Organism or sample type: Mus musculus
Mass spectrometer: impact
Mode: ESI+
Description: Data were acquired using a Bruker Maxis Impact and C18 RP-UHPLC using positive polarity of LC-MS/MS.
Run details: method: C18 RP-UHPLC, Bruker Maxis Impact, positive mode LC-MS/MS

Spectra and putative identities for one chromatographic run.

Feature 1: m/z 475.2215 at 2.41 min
strong (>30%): 199.1075 [C9H15N2O3+] 227.1022 [C10H15N2O4+]
medium (5-30%): 70.0645 [C4H8N+] 129.1005 150.0581 [C5H12NO2S+] 183.1130 [C9H15N2O2+] 200.1115 201.1228 [C9H17N2O3+] 228.1046 229.1174 [C10H17N2O4+] 249.1263 326.1701 [C15H24N3O5+ (loss of C5H11NO2S)] 475.2222 [precursor]
weak (<5%): 102.0529 104.0526 130.0503 133.0304 202.1244
Result: Ion C20H35N4O7S+, likely [M+H]+ of C20H34N4O7S; structure open. Class: Polypeptides. Confidence 1.00.
Ranked candidates for C20H34N4O7S [M+H]+: 0.23 CSCCC(NC(=O)C(NC(=O)C(CCC(=O)O)NC(=O)C1CCCN1)C(C)C)C(=O)O (in silico); 0.77 other

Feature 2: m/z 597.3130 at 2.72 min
strong (>30%): 597.3128 [precursor]
medium (5-30%): 120.0801 129.1016 245.1272 [C14H17N2O2+] 276.1317 277.1185 287.1490 288.1472 [C19H18N3+] 304.1765 [C15H22N5O2+] 322.1875 433.2192 450.2456 [C20H32N7O5+ (loss of C9H9NO)] 451.2481
weak (<5%): 101.0709 [C4H9N2O+] 294.1455 [C15H16N7+] 415.2084 416.1987 432.2307
Result: Ion C29H41N8O6+, likely [M+H]+ of C29H40N8O6; structure open. Class: Polypeptides. Confidence 0.95.
Ranked candidates for C29H40N8O6 [M+H]+: 0.23 N=C(N)NCCCC(NC(=O)C(N)Cc1ccccc1)C(=O)NC(CCC(N)=O)C(=O)NC(Cc1ccccc1)C(=O)O (in silico); 0.77 other

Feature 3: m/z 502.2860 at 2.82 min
strong (>30%): 197.1278 [C10H17N2O2+] 215.1382 [C10H19N2O3+] 242.1490 [C11H20N3O3+] 243.1335 [C11H19N2O4+]
medium (5-30%): 84.0435 [C4H6NO+] 86.0959 [C5H12N+] 101.0699 [C4H9N2O+] 102.0540 [C4H8NO2+] 129.0648 [C5H9N2O2+] 132.1007 [C6H14NO2+] 147.0752 [C5H11N2O3+] 240.0972 [C10H14N3O4+] 244.1364 258.1076 [C10H16N3O5+] 260.1592 [C11H22N3O4+] 354.1654 [C16H24N3O6+ (loss of C6H16N2O2)] 371.1916 [C16H27N4O6+ (loss of C6H13NO2)] 372.1783
Result: Ion formula C22H40N5O8+; adduct and structure open. Confidence 0.96.

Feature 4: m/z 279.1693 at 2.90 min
strong (>30%): 86.0957 [C5H12N+ (loss of C10H11NO3)] 120.0796
medium (5-30%): 69.0694 [C5H9+] 121.0828 166.0851 [C9H12NO2+ (loss of C6H11NO)]
weak (<5%): 87.0989 103.0545 110.0700 131.0483 146.0587
Result: H-Leu-Phe-OH, C15H22N2O3, [M+H]+, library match (level 2). SMILES CC(C)CC(N)C(=O)NC(Cc1ccccc1)C(=O)O Stereochemistry is not determined. Belongs to Carboxylic acids and derivatives.

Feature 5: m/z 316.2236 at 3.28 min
strong (>30%): 143.1180 [C7H15N2O+ (loss of C8H15NO3)] 146.1172 [C7H16NO2+ (loss of C8H14N2O2)]
medium (5-30%): 72.0809 [C4H10N+] 86.0965 [C5H12N+] 147.1194 157.1336 [C8H17N2O+ (loss of C7H13NO3)] 171.1140 217.1553
weak (<5%): 110.0714 120.0807 159.0906 253.1640
Result: Ion C15H30N3O4+, likely [M+H]+ of C15H29N3O4; structure open. Confidence 0.95.

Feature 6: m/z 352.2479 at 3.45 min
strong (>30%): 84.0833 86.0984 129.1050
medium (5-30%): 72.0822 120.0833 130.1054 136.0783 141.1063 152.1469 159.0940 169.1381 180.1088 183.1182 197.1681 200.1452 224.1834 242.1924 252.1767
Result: No annotation.

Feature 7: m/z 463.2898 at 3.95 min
strong (>30%): 120.0795 191.1167 [C11H15N2O+]
medium (5-30%): 86.0957 [C5H12N+] 121.0831 192.1196 219.1115 [C12H15N2O2+] 233.1635 [C14H21N2O+] 245.1843 [C12H25N2O3+]
weak (<5%): 132.0998 220.1137 246.1873 261.1588
Result: Ion formula C24H39N4O5+; adduct and structure open. Class: Polypeptides. Confidence 1.00.

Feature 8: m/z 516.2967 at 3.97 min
strong (>30%): 126.0208 [C2H8NO3S+] 337.2511 [C24H33O+ (loss of C2H13NO6S)] 355.2620 [C24H35O2+ (loss of C2H11NO5S)] 462.2653 [C26H40NO4S+ (loss of 3 H2O)]
medium (5-30%): 145.1002 [C11H13+] 147.1158 [C11H15+] 159.1156 [C12H15+] 161.1315 [C12H17+] 173.1315 [C13H17+] 175.1468 [C13H19+] 199.1464 [C15H19+] 208.0623 [C7H14NO4S+] 213.1628 [C16H21+] 319.2405 [C24H31+ (loss of C2H15NO7S)] 338.2546 356.2659 463.2681 480.2758 [C26H42NO5S+ (loss of 2 H2O)]
Result: Ion C26H46NO7S+, likely [M+H]+ of C26H45NO7S; structure open. Confidence 0.99.
Ranked candidates for C26H45NO7S [M+H]+: 0.30 taurohyocholic acid, CC(CCC(=O)NCCS(=O)(=O)O)C1CCC2C3C(O)C(O)C4CC(O)CCC4(C)C3CCC12C; 0.05 CC(CCC(=O)NCCS(=O)(=O)O)C1CCC2C3(O)CCC4CC(O)CCC4(C)C3CC(O)C12C; 0.03 CC(CCC(=O)NCCS(=O)(=O)O)C1CCC2C3CC(O)C4CC(O)CCC4(C)C3CC(O)C12C; 0.62 other
